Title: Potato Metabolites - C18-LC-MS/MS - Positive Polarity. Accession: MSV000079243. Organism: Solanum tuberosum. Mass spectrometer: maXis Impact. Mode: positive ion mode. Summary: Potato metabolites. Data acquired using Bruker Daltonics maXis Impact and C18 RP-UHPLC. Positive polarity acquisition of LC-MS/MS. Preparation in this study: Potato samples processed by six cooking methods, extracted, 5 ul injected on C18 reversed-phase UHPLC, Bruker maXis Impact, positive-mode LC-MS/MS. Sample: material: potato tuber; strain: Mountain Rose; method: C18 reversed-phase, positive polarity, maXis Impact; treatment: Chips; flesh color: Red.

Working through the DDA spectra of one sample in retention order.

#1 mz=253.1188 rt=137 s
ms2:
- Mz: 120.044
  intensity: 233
  assignment: "C7H6NO+"
- Mz: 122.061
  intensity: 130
  assignment: "C7H8NO+"
- Mz: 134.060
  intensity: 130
  assignment: "C8H8NO+"
- Mz: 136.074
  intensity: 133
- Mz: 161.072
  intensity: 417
  assignment: "C9H9N2O+ loss of C3H8O3"
- Mz: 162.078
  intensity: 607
  assignment: "C9H10N2O+•"
- Mz: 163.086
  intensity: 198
  assignment: "C9H11N2O+ loss of C3H6O3"
- Mz: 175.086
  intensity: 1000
  assignment: "C10H11N2O+ loss of C2H6O3"
- Mz: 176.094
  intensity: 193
  assignment: "C10H12N2O+•"
- Mz: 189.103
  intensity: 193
  assignment: "C11H13N2O+ loss of CH2O2 + H2O"
- Mz: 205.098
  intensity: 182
  assignment: "C11H13N2O2+ loss of CH4O2"
- Mz: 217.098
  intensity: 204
  assignment: "C12H13N2O2+ loss of 2 H2O"
- Mz: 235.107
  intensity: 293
  assignment: "C12H15N2O3+ loss of H2O"
- Mz: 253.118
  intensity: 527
  assignment: "C12H17N2O4+ (precursor)"
What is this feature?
C12H17N2O4+; most likely C12H16N2O4 as [M+H]+. No structure assigned. Estimated probability 0.92.

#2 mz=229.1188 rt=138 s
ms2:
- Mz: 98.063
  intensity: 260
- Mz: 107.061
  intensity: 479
  assignment: "C6H7N2+"
- Mz: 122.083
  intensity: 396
  assignment: "C7H10N2+•"
- Mz: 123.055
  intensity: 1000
  assignment: "C6H7N2O+"
- Mz: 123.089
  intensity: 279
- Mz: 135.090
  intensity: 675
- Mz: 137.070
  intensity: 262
  assignment: "C7H9N2O+ loss of C3H8O3"
- Mz: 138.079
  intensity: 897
  assignment: "C7H10N2O+•"
- Mz: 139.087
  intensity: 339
  assignment: "C7H11N2O+ loss of C3H6O3"
- Mz: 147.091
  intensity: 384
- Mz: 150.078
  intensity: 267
  assignment: "C8H10N2O+•"
- Mz: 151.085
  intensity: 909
  assignment: "C8H11N2O+ loss of C2H6O3"
- Mz: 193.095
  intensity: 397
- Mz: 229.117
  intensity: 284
  assignment: "C10H17N2O4+ (precursor)"
What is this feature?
C10H17N2O4+; most likely C10H16N2O4 as [M+H]+. No structure assigned. Likely class: Diazines. Estimated probability 0.96.
Ranked candidates for C10H16N2O4 [M+H]+: 1-(5-ethylpyrazin-2-yl)butane-1,2,3,4-tetrol, CCc1cnc(C(O)C(O)C(O)CO)cn1 (18%); 1-(6-ethylpyrazin-2-yl)butane-1,2,3,4-tetrol, CCc1cncc(C(O)C(O)C(O)CO)n1 (14%); 1-(5,6-dimethylpyrazin-2-yl)butane-1,2,3,4-tetrol, Cc1ncc(C(O)C(O)C(O)CO)nc1C (4%); something else (64%)

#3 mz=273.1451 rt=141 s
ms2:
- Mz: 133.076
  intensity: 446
  assignment: "C8H9N2+"
- Mz: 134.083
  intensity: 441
  assignment: "C8H10N2+•"
- Mz: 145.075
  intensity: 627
  assignment: "C9H9N2+"
- Mz: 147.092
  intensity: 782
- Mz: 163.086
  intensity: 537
  assignment: "C9H11N2O+"
- Mz: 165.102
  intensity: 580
  assignment: "C9H13N2O+"
- Mz: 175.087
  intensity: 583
  assignment: "C10H11N2O+ loss of C2H10O4"
- Mz: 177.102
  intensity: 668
  assignment: "C10H13N2O+ loss of C2H8O4"
- Mz: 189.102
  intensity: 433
  assignment: "C11H13N2O+ loss of CH8O4"
- Mz: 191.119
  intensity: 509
  assignment: "C11H15N2O+ loss of CH6O4"
- Mz: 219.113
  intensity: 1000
  assignment: "C12H15N2O2+ loss of 3 H2O"
- Mz: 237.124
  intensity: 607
  assignment: "C12H17N2O3+ loss of 2 H2O"
- Mz: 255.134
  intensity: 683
  assignment: "C12H19N2O4+ loss of H2O"
- Mz: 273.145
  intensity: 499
  assignment: "C12H21N2O5+ (precursor)"
What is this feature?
C12H21N2O5+; most likely C12H20N2O5 as [M+H]+. No structure assigned. Estimated probability 0.99.
Ranked candidates for C12H20N2O5 [M+H]+: 4-[5-(3,4-dihydroxybutyl)pyrazin-2-yl]butane-1,2,3-triol, OCC(O)CCc1cnc(CC(O)C(O)CO)cn1 (18%); something else (82%)

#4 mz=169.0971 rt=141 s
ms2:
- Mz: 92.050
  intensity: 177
  assignment: "C6H6N+ loss of C2H7NO2"
- Mz: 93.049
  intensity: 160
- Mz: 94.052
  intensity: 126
  assignment: "C5H6N2+•"
- Mz: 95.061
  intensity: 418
  assignment: "C5H7N2+ loss of C3H6O2"
- Mz: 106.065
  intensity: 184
  assignment: "C7H8N+ loss of CH5NO2"
- Mz: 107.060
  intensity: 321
  assignment: "C6H7N2+ loss of C2H6O2"
- Mz: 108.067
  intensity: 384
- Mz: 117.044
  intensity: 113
  assignment: "C7H5N2+ loss of CH8O2"
- Mz: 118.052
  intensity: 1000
  assignment: "C7H6N2+•"
- Mz: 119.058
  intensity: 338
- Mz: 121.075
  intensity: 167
  assignment: "C7H9N2+ loss of CH4O2"
- Mz: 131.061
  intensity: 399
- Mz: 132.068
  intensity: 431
  assignment: "C8H8N2+•"
- Mz: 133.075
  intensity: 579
  assignment: "C8H9N2+ loss of 2 H2O"
What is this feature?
C8H13N2O2+; most likely C8H12N2O2 as [M+H]+. No structure assigned. Likely class: Diazines. Estimated probability 0.96.

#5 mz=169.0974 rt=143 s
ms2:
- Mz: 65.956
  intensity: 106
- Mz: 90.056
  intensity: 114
  assignment: "C3H8NO2+ loss of C5H5N"
- Mz: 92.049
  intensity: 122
  assignment: "C6H6N+ loss of C2H7NO2"
- Mz: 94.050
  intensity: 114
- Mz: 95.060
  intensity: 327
  assignment: "C5H7N2+ loss of C3H6O2"
- Mz: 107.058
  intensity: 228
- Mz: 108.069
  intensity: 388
  assignment: "C6H8N2+•"
- Mz: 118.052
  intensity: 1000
  assignment: "C7H6N2+•"
- Mz: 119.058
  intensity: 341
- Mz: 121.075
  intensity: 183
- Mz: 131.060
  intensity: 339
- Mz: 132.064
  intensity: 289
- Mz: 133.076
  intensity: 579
  assignment: "C8H9N2+ loss of 2 H2O"
- Mz: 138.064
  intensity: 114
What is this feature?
C8H13N2O2+; most likely C8H12N2O2 as [M+H]+. No structure assigned. Estimated probability 0.94.

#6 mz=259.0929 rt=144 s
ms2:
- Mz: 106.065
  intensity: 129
  assignment: "C7H8N+"
- Mz: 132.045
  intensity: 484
  assignment: "C8H6NO+"
- Mz: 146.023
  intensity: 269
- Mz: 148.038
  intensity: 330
  assignment: "C8H6NO2+"
- Mz: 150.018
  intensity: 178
  assignment: "C7H4NO3+"
- Mz: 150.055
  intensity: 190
  assignment: "C8H8NO2+"
- Mz: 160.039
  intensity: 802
  assignment: "C9H6NO2+ loss of CH9NO4"
- Mz: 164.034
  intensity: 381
  assignment: "C8H6NO3+ loss of C2H9NO3"
- Mz: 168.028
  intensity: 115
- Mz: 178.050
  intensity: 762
  assignment: "C9H8NO3+ loss of CH7NO3"
- Mz: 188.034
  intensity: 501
  assignment: "C10H6NO3+ loss of H9NO3"
- Mz: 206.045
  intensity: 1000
  assignment: "C10H8NO4+ loss of 2 H2O + NH3"
- Mz: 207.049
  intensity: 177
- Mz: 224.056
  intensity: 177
  assignment: "C10H10NO5+ loss of H2O + NH3"
Which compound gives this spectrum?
Ion formula C10H15N2O6+; adduct and structure open. Estimated probability 0.99.

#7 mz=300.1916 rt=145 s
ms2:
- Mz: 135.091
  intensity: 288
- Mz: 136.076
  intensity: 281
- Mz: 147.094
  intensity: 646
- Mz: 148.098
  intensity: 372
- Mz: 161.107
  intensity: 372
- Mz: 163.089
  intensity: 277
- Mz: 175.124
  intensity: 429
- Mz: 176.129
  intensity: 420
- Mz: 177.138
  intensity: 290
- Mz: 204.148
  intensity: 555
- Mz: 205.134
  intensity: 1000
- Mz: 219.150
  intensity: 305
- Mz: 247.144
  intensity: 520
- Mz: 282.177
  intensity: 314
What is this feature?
No confident match or formula.

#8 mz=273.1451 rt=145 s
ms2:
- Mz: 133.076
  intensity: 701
  assignment: "C8H9N2+"
- Mz: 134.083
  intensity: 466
  assignment: "C8H10N2+•"
- Mz: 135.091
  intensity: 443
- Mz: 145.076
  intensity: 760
  assignment: "C9H9N2+"
- Mz: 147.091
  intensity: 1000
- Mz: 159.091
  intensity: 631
  assignment: "C10H11N2+"
- Mz: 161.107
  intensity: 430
  assignment: "C10H13N2+"
- Mz: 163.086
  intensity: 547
  assignment: "C9H11N2O+"
- Mz: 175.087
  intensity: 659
  assignment: "C10H11N2O+ loss of C2H10O4"
- Mz: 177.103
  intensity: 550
  assignment: "C10H13N2O+ loss of C2H8O4"
- Mz: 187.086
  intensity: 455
  assignment: "C11H11N2O+ loss of CH10O4"
- Mz: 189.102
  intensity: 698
  assignment: "C11H13N2O+ loss of CH8O4"
- Mz: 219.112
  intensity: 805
  assignment: "C12H15N2O2+ loss of 3 H2O"
- Mz: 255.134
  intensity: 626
  assignment: "C12H19N2O4+ loss of H2O"
What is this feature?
C12H21N2O5+; most likely C12H20N2O5 as [M+H]+. No structure assigned. Estimated probability 0.99.
Ranked candidates for C12H20N2O5 [M+H]+: 4-[5-(3,4-dihydroxybutyl)pyrazin-2-yl]butane-1,2,3-triol, OCC(O)CCc1cnc(CC(O)C(O)CO)cn1 (18%); something else (82%)

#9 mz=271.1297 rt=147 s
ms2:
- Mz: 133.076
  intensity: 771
  assignment: "C8H9N2+"
- Mz: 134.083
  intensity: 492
  assignment: "C8H10N2+•"
- Mz: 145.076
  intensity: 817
  assignment: "C9H9N2+"
- Mz: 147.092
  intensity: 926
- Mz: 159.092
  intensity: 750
  assignment: "C10H11N2+"
- Mz: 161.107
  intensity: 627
  assignment: "C10H13N2+"
- Mz: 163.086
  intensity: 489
  assignment: "C9H11N2O+"
- Mz: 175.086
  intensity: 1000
  assignment: "C10H11N2O+ loss of C2H8O4"
- Mz: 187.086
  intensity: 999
  assignment: "C11H11N2O+ loss of CH8O4"
- Mz: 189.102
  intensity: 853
  assignment: "C11H13N2O+ loss of CH6O4"
- Mz: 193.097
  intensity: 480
  assignment: "C10H13N2O2+ loss of C2H6O3"
- Mz: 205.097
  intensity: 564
  assignment: "C11H13N2O2+ loss of CH6O3"
- Mz: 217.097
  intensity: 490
  assignment: "C12H13N2O2+ loss of 3 H2O"
- Mz: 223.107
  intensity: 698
  assignment: "C11H15N2O3+ loss of CH4O2"
Annotation?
C12H19N2O5+; most likely C12H18N2O5 as [M+H]+. No structure assigned. Estimated probability 0.93.
Ranked candidates: OCC(O)C=Cc1cnc(CC(O)C(O)CO)cn1 as [M+H]+ (43%); 4-[6-(2,3,4-trihydroxybutyl)pyrazin-2-yl]butane-1,2,3-triol, OCC(O)C(O)Cc1cncc(CC(O)C(O)CO)n1 as [M+H-H2O]+ (6%); something else (51%)

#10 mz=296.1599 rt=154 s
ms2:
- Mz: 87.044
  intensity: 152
  assignment: "C4H7O2+"
- Mz: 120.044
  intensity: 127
  assignment: "C7H6NO+"
- Mz: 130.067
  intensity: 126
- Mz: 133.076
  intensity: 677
  assignment: "C8H9N2+"
- Mz: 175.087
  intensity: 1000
  assignment: "C10H11N2O+"
- Mz: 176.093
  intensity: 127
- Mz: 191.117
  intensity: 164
  assignment: "C11H15N2O+"
- Mz: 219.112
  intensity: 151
  assignment: "C12H15N2O2+ loss of C2H7NO2"
- Mz: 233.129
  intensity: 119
  assignment: "C13H17N2O2+ loss of CH5NO2"
- Mz: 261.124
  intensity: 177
  assignment: "C14H17N2O3+ loss of H2O + NH3"
- Mz: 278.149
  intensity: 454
  assignment: "C14H20N3O3+ loss of H2O"
- Mz: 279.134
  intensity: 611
  assignment: "C14H19N2O4+ loss of NH3"
- Mz: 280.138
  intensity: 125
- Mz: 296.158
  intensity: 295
  assignment: "C14H22N3O4+ (precursor)"
Which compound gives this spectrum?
Ion C14H22N3O4+; neutral C14H21N3O4, RDBE 6; structure open.

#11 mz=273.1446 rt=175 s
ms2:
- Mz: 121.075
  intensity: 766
  assignment: "C7H9N2+"
- Mz: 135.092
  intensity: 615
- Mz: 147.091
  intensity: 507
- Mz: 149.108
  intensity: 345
  assignment: "C9H13N2+"
- Mz: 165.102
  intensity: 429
  assignment: "C9H13N2O+"
- Mz: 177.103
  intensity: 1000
  assignment: "C10H13N2O+ loss of C2H8O4"
- Mz: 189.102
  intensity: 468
  assignment: "C11H13N2O+ loss of CH8O4"
- Mz: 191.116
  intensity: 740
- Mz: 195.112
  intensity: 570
  assignment: "C10H15N2O2+ loss of C2H6O3"
- Mz: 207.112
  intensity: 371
  assignment: "C11H15N2O2+ loss of CH6O3"
- Mz: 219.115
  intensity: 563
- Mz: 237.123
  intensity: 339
  assignment: "C12H17N2O3+ loss of 2 H2O"
- Mz: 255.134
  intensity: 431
  assignment: "C12H19N2O4+ loss of H2O"
- Mz: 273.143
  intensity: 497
  assignment: "C12H21N2O5+ (precursor)"
Annotation?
C12H21N2O5+; most likely C12H20N2O5 as [M+H]+. No structure assigned. Estimated probability 0.94.
Ranked candidates for C12H20N2O5 [M+H]+: 4-[5-(3,4-dihydroxybutyl)pyrazin-2-yl]butane-1,2,3-triol, OCC(O)CCc1cnc(CC(O)C(O)CO)cn1 (18%); something else (82%)

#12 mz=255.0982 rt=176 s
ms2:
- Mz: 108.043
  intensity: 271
  assignment: "C6H6NO+"
- Mz: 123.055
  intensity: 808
  assignment: "C6H7N2O+"
- Mz: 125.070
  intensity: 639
  assignment: "C6H9N2O+"
- Mz: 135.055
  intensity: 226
  assignment: "C7H7N2O+"
- Mz: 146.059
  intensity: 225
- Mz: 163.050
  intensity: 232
  assignment: "C8H7N2O2+ loss of C3H8O3"
- Mz: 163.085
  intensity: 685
  assignment: "C9H11N2O+ loss of C2H4O4"
- Mz: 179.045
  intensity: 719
  assignment: "C8H7N2O3+ loss of C3H8O2"
- Mz: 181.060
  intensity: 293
  assignment: "C8H9N2O3+ loss of C3H6O2"
- Mz: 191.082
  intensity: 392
  assignment: "C10H11N2O2+ loss of CH2O2 + H2O"
- Mz: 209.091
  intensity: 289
  assignment: "C10H13N2O3+ loss of CH2O2"
- Mz: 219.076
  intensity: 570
  assignment: "C11H11N2O3+ loss of 2 H2O"
- Mz: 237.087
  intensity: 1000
  assignment: "C11H13N2O4+ loss of H2O"
- Mz: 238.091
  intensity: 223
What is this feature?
Ion formula probably C11H15N2O5+. Estimated probability 0.88.

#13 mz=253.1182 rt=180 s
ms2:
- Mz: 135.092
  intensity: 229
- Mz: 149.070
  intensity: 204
  assignment: "C8H9N2O+"
- Mz: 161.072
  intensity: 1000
  assignment: "C9H9N2O+ loss of C3H8O3"
- Mz: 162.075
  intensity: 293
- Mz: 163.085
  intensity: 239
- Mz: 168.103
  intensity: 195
  assignment: "C9H14NO2+ loss of C3H3NO2"
- Mz: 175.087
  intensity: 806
  assignment: "C10H11N2O+ loss of C2H6O3"
- Mz: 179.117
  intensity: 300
  assignment: "C10H15N2O+ loss of C2H2O3"
- Mz: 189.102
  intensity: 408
  assignment: "C11H13N2O+ loss of CH2O2 + H2O"
- Mz: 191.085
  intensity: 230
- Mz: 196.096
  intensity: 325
  assignment: "C10H14NO3+ loss of C2H3NO"
- Mz: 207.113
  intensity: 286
  assignment: "C11H15N2O2+ loss of CH2O2"
- Mz: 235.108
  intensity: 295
  assignment: "C12H15N2O3+ loss of H2O"
- Mz: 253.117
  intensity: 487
  assignment: "C12H17N2O4+ (precursor)"
Annotation?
C12H17N2O4+; most likely C12H16N2O4 as [M+H]+. No structure assigned. Estimated probability 0.92.
Ranked candidates for C12H16N2O4 [M+H]+: 3-ethyl-2,5-pyrazinedipropanoic acid, CCc1nc(CCC(=O)O)cnc1CCC(=O)O (40%); OCC1Cc2nc3c(nc2CO1)C(CO)OCC3 (8%); Cc1nc(CCC(=O)O)c(C)nc1CCC(=O)O (3%); something else (49%)

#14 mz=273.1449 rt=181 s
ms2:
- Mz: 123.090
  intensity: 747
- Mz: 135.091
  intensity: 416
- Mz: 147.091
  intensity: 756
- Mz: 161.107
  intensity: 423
  assignment: "C10H13N2+"
- Mz: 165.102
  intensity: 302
  assignment: "C9H13N2O+"
- Mz: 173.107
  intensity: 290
  assignment: "C11H13N2+"
- Mz: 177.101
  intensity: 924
  assignment: "C10H13N2O+ loss of C2H8O4"
- Mz: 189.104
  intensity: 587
  assignment: "C11H13N2O+ loss of CH8O4"
- Mz: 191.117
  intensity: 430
  assignment: "C11H15N2O+ loss of CH6O4"
- Mz: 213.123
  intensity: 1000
  assignment: "C10H17N2O3+ loss of C2H4O2"
- Mz: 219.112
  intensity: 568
  assignment: "C12H15N2O2+ loss of 3 H2O"
- Mz: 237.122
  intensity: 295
  assignment: "C12H17N2O3+ loss of 2 H2O"
- Mz: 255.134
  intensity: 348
  assignment: "C12H19N2O4+ loss of H2O"
- Mz: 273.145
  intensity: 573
  assignment: "C12H21N2O5+ (precursor)"
Annotation?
C12H21N2O5+; most likely C12H20N2O5 as [M+H]+. No structure assigned. Estimated probability 0.99.

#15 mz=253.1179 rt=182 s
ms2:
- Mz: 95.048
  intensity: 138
  assignment: "C6H7O+"
- Mz: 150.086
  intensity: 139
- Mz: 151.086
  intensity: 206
  assignment: "C8H11N2O+"
- Mz: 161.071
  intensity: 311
  assignment: "C9H9N2O+ loss of C3H8O3"
- Mz: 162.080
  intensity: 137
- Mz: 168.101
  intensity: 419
  assignment: "C9H14NO2+ loss of C3H3NO2"
- Mz: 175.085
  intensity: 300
  assignment: "C10H11N2O+ loss of C2H6O3"
- Mz: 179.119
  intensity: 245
  assignment: "C10H15N2O+ loss of C2H2O3"
- Mz: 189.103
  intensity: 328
  assignment: "C11H13N2O+ loss of CH2O2 + H2O"
- Mz: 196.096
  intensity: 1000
  assignment: "C10H14NO3+ loss of C2H3NO"
- Mz: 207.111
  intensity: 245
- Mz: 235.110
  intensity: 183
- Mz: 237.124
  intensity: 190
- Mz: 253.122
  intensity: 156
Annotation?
Ion formula C12H17N2O4+; adduct and structure open. Estimated probability 0.95.

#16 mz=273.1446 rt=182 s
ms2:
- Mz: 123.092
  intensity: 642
  assignment: "C7H11N2+"
- Mz: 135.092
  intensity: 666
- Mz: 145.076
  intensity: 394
  assignment: "C9H9N2+"
- Mz: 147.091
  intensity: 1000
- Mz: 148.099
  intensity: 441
  assignment: "C9H12N2+•"
- Mz: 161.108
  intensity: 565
  assignment: "C10H13N2+"
- Mz: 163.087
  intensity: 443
  assignment: "C9H11N2O+"
- Mz: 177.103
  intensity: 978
  assignment: "C10H13N2O+ loss of C2H8O4"
- Mz: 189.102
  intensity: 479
  assignment: "C11H13N2O+ loss of CH8O4"
- Mz: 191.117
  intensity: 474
  assignment: "C11H15N2O+ loss of CH6O4"
- Mz: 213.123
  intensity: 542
  assignment: "C10H17N2O3+ loss of C2H4O2"
- Mz: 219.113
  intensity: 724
  assignment: "C12H15N2O2+ loss of 3 H2O"
- Mz: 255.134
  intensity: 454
  assignment: "C12H19N2O4+ loss of H2O"
- Mz: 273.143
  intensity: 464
  assignment: "C12H21N2O5+ (precursor)"
What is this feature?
C12H21N2O5+; most likely C12H20N2O5 as [M+H]+. No structure assigned. Estimated probability 0.95.
Ranked candidates for C12H20N2O5 [M+H]+: 4-[5-(3,4-dihydroxybutyl)pyrazin-2-yl]butane-1,2,3-triol, OCC(O)CCc1cnc(CC(O)C(O)CO)cn1 (18%); something else (82%)

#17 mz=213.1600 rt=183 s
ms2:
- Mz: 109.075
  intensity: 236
  assignment: "C6H9N2+"
- Mz: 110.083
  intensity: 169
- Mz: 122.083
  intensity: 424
  assignment: "C7H10N2+•"
- Mz: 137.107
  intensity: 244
  assignment: "C8H13N2+ loss of C3H8O2"
- Mz: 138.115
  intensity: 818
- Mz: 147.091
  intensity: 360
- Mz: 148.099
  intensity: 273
  assignment: "C9H12N2+•"
- Mz: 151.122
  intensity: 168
  assignment: "C9H15N2+ loss of C2H6O2"
- Mz: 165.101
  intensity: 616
  assignment: "C9H13N2O+ loss of C2H8O"
- Mz: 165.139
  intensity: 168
  assignment: "C10H17N2+ loss of CH4O2"
- Mz: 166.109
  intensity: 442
  assignment: "C9H14N2O+•"
- Mz: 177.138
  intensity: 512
  assignment: "C11H17N2+ loss of 2 H2O"
- Mz: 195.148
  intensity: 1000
  assignment: "C11H19N2O+ loss of H2O"
- Mz: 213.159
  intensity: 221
  assignment: "C11H21N2O2+ (precursor)"
What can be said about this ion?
Ion formula C11H21N2O2+; adduct and structure open. Estimated probability 0.99.

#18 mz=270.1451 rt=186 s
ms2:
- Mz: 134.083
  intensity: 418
  assignment: "C8H10N2+•"
- Mz: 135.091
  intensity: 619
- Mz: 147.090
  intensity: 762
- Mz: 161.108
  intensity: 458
  assignment: "C10H13N2+"
- Mz: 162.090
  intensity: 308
  assignment: "C10H12NO+"
- Mz: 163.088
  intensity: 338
  assignment: "C9H11N2O+"
- Mz: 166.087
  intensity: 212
  assignment: "C9H12NO2+"
- Mz: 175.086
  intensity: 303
  assignment: "C10H11N2O+ loss of C2H9NO3"
- Mz: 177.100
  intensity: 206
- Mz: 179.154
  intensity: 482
  assignment: "C11H19N2+ loss of CHNO4"
- Mz: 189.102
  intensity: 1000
  assignment: "C11H13N2O+ loss of CH7NO3"
- Mz: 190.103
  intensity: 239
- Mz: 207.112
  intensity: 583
  assignment: "C11H15N2O2+ loss of CH5NO2"
- Mz: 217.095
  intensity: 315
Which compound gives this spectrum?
Ion formula probably C12H20N3O4+. Estimated probability 0.89.

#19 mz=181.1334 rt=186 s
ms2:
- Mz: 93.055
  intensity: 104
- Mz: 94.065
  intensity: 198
  assignment: "C6H8N+ loss of C4H9NO"
- Mz: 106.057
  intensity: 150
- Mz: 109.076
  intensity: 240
  assignment: "C6H9N2+ loss of C4H8O"
- Mz: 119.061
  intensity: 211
  assignment: "C7H7N2+ loss of C3H10O"
- Mz: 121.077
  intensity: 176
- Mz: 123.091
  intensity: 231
  assignment: "C7H11N2+ loss of C3H6O"
- Mz: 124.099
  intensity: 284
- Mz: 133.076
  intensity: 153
  assignment: "C8H9N2+ loss of C2H8O"
- Mz: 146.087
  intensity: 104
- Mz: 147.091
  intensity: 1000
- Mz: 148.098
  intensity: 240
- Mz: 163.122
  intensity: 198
  assignment: "C10H15N2+ loss of H2O"
- Mz: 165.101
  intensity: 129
  assignment: "C9H13N2O+ loss of CH4"
Best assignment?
C10H17N2O+; most likely C10H16N2O as [M+H]+. No structure assigned. Estimated probability 0.95.

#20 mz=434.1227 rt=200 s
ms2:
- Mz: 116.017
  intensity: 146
  assignment: "C4H6NOS+"
- Mz: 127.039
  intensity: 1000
  assignment: "C6H7O3+"
- Mz: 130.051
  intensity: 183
  assignment: "C5H8NO3+"
- Mz: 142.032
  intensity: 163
  assignment: "C6H8NOS+"
- Mz: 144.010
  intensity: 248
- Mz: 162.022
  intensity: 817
  assignment: "C5H8NO3S+"
- Mz: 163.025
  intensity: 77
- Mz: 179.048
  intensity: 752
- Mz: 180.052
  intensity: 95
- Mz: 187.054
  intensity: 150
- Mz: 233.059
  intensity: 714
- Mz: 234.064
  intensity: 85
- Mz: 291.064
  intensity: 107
  assignment: "C10H15N2O6S+"
- Mz: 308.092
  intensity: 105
  assignment: "C10H18N3O6S+"
What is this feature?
C16H24N3O9S+; most likely C16H23N3O9S as [M+H]+. No structure assigned. Likely class: Carboxylic acids and derivatives. Estimated probability 0.97.

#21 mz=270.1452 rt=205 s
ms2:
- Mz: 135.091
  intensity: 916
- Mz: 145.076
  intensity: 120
  assignment: "C9H9N2+"
- Mz: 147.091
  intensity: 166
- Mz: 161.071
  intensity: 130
  assignment: "C9H9N2O+"
- Mz: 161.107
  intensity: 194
  assignment: "C10H13N2+"
- Mz: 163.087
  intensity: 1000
  assignment: "C9H11N2O+"
- Mz: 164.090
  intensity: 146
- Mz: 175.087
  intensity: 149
  assignment: "C10H11N2O+ loss of C2H9NO3"
- Mz: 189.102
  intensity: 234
  assignment: "C11H13N2O+ loss of CH7NO3"
- Mz: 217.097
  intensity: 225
  assignment: "C12H13N2O2+ loss of 2 H2O + NH3"
- Mz: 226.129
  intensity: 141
  assignment: "C11H18N2O3+•"
- Mz: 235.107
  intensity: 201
  assignment: "C12H15N2O3+ loss of H2O + NH3"
- Mz: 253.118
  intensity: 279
  assignment: "C12H17N2O4+ loss of NH3"
- Mz: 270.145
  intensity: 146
  assignment: "C12H20N3O4+ (precursor)"
What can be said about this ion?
C12H20N3O4+; most likely C12H19N3O4 as [M+H]+. No structure assigned. Estimated probability 0.87.

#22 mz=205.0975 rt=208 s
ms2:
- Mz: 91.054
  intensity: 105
  assignment: "C7H7+"
- Mz: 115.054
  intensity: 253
  assignment: "C9H7+ loss of C2H6N2O2"
- Mz: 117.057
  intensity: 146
  assignment: "C8H7N+•"
- Mz: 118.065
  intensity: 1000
  assignment: "C8H8N+ loss of C3H5NO2"
- Mz: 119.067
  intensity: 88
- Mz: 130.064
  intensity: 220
  assignment: "C9H8N+ indolylmethyl (quinolinium)"
- Mz: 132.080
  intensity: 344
  assignment: "C9H10N+ loss of C2H3NO2"
- Mz: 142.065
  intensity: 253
  assignment: "C10H8N+ loss of CH5NO2"
- Mz: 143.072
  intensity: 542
  assignment: "C10H9N+•"
- Mz: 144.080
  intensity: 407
  assignment: "C10H10N+ loss of CH3NO2"
- Mz: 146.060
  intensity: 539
  assignment: "C9H8NO+ loss of C2H5NO"
- Mz: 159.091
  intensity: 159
  assignment: "C10H11N2+ tryptophan immonium"
- Mz: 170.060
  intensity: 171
  assignment: "C11H8NO+ loss of H2O + NH3"
- Mz: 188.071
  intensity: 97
  assignment: "C11H10NO2+ loss of NH3"
What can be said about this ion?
Neutral formula C11H12N2O2 ([M+H]+); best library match Tryptophan, SMILES NC(Cc1c[nH]c2ccccc12)C(=O)O. Stereochemistry is not determined.

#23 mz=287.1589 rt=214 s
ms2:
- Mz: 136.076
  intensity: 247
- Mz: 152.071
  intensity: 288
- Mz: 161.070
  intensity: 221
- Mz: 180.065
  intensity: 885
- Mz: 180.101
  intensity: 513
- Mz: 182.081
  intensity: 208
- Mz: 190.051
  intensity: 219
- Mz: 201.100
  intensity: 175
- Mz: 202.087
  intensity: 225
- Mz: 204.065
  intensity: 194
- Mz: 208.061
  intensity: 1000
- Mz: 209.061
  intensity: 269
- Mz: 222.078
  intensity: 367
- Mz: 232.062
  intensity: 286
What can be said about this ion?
No confident match or formula.

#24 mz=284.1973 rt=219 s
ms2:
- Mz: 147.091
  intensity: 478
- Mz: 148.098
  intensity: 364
  assignment: "C9H12N2+•"
- Mz: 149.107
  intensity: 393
  assignment: "C9H13N2+"
- Mz: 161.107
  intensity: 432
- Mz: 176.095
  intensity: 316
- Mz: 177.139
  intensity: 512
  assignment: "C11H17N2+"
- Mz: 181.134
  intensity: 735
  assignment: "C10H17N2O+"
- Mz: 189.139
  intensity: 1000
  assignment: "C12H17N2+ loss of C2H9NO3"
- Mz: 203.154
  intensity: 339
  assignment: "C13H19N2+ loss of CH7NO3"
- Mz: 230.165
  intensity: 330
  assignment: "C14H20N3+ loss of 3 H2O"
- Mz: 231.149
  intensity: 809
  assignment: "C14H19N2O+ loss of 2 H2O + NH3"
- Mz: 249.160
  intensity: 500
  assignment: "C14H21N2O2+ loss of H2O + NH3"
- Mz: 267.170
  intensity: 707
  assignment: "C14H23N2O3+ loss of NH3"
- Mz: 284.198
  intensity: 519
  assignment: "C14H26N3O3+ (precursor)"
Which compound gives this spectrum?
C14H26N3O3+; most likely C14H25N3O3 as [M+H]+. No structure assigned. Likely class: Diazines. Estimated probability 0.84.

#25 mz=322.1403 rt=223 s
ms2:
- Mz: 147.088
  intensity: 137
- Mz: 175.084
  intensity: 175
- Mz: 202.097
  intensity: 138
  assignment: "C11H12N3O+"
- Mz: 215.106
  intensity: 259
  assignment: "C14H15O2+"
- Mz: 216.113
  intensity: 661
  assignment: "C12H14N3O+"
- Mz: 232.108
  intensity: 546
  assignment: "C12H14N3O2+ loss of C3H6O3"
- Mz: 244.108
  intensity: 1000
  assignment: "C13H14N3O2+ loss of C2H6O3"
- Mz: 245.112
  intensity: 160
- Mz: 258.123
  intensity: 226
  assignment: "C14H16N3O2+ loss of CH2O2 + H2O"
- Mz: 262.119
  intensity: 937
  assignment: "C13H16N3O3+ loss of C2H4O2"
- Mz: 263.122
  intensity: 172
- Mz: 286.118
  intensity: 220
  assignment: "C15H16N3O3+ loss of 2 H2O"
- Mz: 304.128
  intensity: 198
  assignment: "C15H18N3O4+ loss of H2O"
- Mz: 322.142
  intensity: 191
  assignment: "C15H20N3O5+ (precursor)"
Identity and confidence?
C15H20N3O5+; most likely C15H19N3O5 as [M+H]+. No structure assigned. Estimated probability 0.97.

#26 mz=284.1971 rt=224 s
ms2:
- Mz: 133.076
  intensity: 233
  assignment: "C8H9N2+"
- Mz: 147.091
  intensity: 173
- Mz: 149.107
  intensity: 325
  assignment: "C9H13N2+"
- Mz: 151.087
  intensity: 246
  assignment: "C8H11N2O+"
- Mz: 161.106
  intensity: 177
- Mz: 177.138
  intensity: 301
  assignment: "C11H17N2+"
- Mz: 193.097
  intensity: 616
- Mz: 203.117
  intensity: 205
  assignment: "C12H15N2O+ loss of C2H11NO2"
- Mz: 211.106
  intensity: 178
  assignment: "C10H15N2O3+ loss of C4H11N"
- Mz: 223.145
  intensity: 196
  assignment: "C12H19N2O2+ loss of C2H7NO"
- Mz: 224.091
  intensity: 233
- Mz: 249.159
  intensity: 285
  assignment: "C14H21N2O2+ loss of H2O + NH3"
- Mz: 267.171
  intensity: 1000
  assignment: "C14H23N2O3+ loss of NH3"
- Mz: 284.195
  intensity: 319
  assignment: "C14H26N3O3+ (precursor)"
What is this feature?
Ion formula probably C14H26N3O3+. Estimated probability 0.66.

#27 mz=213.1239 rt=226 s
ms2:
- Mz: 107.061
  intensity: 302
  assignment: "C6H7N2+"
- Mz: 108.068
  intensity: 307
  assignment: "C6H8N2+•"
- Mz: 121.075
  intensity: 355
  assignment: "C7H9N2+ loss of C3H8O3"
- Mz: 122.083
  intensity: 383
  assignment: "C7H10N2+•"
- Mz: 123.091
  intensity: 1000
  assignment: "C7H11N2+ loss of C3H6O3"
- Mz: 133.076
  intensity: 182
  assignment: "C8H9N2+ loss of C2H8O3"
- Mz: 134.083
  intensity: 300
  assignment: "C8H10N2+•"
- Mz: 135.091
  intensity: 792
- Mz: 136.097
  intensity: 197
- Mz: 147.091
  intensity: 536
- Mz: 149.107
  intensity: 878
  assignment: "C9H13N2+ loss of CH2O2 + H2O"
- Mz: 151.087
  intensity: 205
  assignment: "C8H11N2O+ loss of C2H6O2"
- Mz: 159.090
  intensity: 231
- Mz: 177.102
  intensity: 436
  assignment: "C10H13N2O+ loss of 2 H2O"
Which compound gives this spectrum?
C10H17N2O3+; most likely C10H16N2O3 as [M+H]+. No structure assigned. Estimated probability 0.97.
Ranked candidates for C10H16N2O3 [M+H]+: 4-(5,6-dimethylpyrazin-2-yl)butane-1,2,3-triol, Cc1ncc(CC(O)C(O)CO)nc1C (13%); Cc1cnc(C)c(CC(O)C(O)CO)n1 (in silico) (6%); Cc1cnc(CC(O)C(O)CO)c(C)n1 (in silico) (3%); something else (78%)

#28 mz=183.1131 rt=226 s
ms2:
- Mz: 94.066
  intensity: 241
  assignment: "C6H8N+ loss of C3H7NO2"
- Mz: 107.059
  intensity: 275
  assignment: "C6H7N2+ loss of C3H8O2"
- Mz: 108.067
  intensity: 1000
  assignment: "C6H8N2+•"
- Mz: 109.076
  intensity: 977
  assignment: "C6H9N2+ loss of C3H6O2"
- Mz: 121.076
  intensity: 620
  assignment: "C7H9N2+ loss of C2H6O2"
- Mz: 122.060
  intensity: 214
  assignment: "C7H8NO+ loss of C2H7NO"
- Mz: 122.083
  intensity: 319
  assignment: "C7H10N2+•"
- Mz: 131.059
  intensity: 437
  assignment: "C8H7N2+ loss of CH8O2"
- Mz: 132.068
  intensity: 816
  assignment: "C8H8N2+•"
- Mz: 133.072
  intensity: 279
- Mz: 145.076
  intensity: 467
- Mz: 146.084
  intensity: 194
  assignment: "C9H10N2+•"
- Mz: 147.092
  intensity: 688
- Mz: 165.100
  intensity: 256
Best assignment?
C9H15N2O2+; most likely C9H14N2O2 as [M+H]+. No structure assigned. Estimated probability 0.95.

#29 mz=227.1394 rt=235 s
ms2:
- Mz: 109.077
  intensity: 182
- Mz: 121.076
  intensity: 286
  assignment: "C7H9N2+"
- Mz: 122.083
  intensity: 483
  assignment: "C7H10N2+•"
- Mz: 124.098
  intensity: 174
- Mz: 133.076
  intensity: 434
  assignment: "C8H9N2+ loss of C3H10O3"
- Mz: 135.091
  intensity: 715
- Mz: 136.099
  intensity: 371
  assignment: "C8H12N2+•"
- Mz: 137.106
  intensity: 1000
  assignment: "C8H13N2+ loss of C3H6O3"
- Mz: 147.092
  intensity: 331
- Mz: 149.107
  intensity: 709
  assignment: "C9H13N2+ loss of C2H6O3"
- Mz: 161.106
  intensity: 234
  assignment: "C10H13N2+ loss of CH6O3"
- Mz: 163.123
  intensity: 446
  assignment: "C10H15N2+ loss of CH2O2 + H2O"
- Mz: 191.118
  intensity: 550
  assignment: "C11H15N2O+ loss of 2 H2O"
- Mz: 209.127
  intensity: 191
  assignment: "C11H17N2O2+ loss of H2O"
What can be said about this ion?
C11H19N2O3+; most likely C11H18N2O3 as [M+H]+. No structure assigned. Estimated probability 0.97.

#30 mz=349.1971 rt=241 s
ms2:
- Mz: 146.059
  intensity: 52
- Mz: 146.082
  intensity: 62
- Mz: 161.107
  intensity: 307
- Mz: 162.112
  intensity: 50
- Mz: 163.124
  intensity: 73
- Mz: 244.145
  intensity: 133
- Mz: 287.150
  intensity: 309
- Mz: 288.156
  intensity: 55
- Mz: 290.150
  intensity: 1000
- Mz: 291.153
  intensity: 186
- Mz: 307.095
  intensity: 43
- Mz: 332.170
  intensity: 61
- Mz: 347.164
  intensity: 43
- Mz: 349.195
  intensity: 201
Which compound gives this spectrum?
Unknown.

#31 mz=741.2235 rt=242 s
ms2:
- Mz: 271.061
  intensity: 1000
  assignment: "C15H11O5+"
- Mz: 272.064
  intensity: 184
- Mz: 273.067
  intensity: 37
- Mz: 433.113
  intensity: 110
  assignment: "C21H21O10+"
- Mz: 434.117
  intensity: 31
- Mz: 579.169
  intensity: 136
  assignment: "C27H31O14+"
- Mz: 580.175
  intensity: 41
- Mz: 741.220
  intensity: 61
  assignment: "C33H41O19+ (precursor)"
Best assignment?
Ion formula C33H41O19+; adduct and structure open. Estimated probability 1.00.
Ranked candidates: Pelargonidin 3-robinobioside-5-glucoside, CC1OC(OCC2OC(Oc3cc4c(OC5OC(CO)C(O)C(O)C5O)cc(O)cc4[o+]c3-c3ccc(O)cc3)C(O)C(O)C2O)C(O)C(O)C1O as [M]+ (15%); CC1OC(OC2C(Oc3cc(O)c4c(=O)cc(-c5ccc(OC6OC(CO)C(O)C(O)C6O)cc5)oc4c3)OC(CO)C(O)C2O)C(O)C(O)C1O as [M+H]+ (6%); CC1OC(OCC2OC(Oc3cc4c(O)cc(OC5OC(CO)C(O)C(O)C5O)cc4[o+]c3-c3ccc(O)cc3)C(O)C(O)C2O)C(O)C(O)C1O as [M]+ (3%); something else (76%)

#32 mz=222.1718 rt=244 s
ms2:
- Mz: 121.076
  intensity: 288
  assignment: "C7H9N2+"
- Mz: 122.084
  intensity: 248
  assignment: "C7H10N2+•"
- Mz: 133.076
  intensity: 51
  assignment: "C8H9N2+ loss of C3H11N3"
- Mz: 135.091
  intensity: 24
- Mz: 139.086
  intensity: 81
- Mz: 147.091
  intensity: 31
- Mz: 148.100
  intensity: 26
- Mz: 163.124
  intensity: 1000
  assignment: "C10H15N2+ loss of CH5N3"
- Mz: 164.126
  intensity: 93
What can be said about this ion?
C11H20N5+; most likely C11H19N5 as [M+H]+. No structure assigned. Likely class: Diazines. Estimated probability 0.99.

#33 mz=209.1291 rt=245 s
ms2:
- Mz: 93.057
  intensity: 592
  assignment: "C6H7N+•"
- Mz: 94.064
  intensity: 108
  assignment: "C6H8N+"
- Mz: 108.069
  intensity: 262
  assignment: "C6H8N2+•"
- Mz: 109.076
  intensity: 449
  assignment: "C6H9N2+"
- Mz: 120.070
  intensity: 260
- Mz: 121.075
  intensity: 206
  assignment: "C7H9N2+ loss of C4H8O2"
- Mz: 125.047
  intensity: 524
  assignment: "C6H7NO2+•"
- Mz: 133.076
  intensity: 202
  assignment: "C8H9N2+ loss of C3H8O2"
- Mz: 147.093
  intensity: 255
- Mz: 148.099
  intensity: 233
  assignment: "C9H12N2+•"
- Mz: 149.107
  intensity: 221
  assignment: "C9H13N2+ loss of C2H4O2"
- Mz: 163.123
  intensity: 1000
  assignment: "C10H15N2+ loss of CH2O2"
- Mz: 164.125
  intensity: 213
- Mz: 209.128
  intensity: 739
  assignment: "C11H17N2O2+ (precursor)"
What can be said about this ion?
Ion formula C11H17N2O2+; adduct and structure open. Estimated probability 0.99.
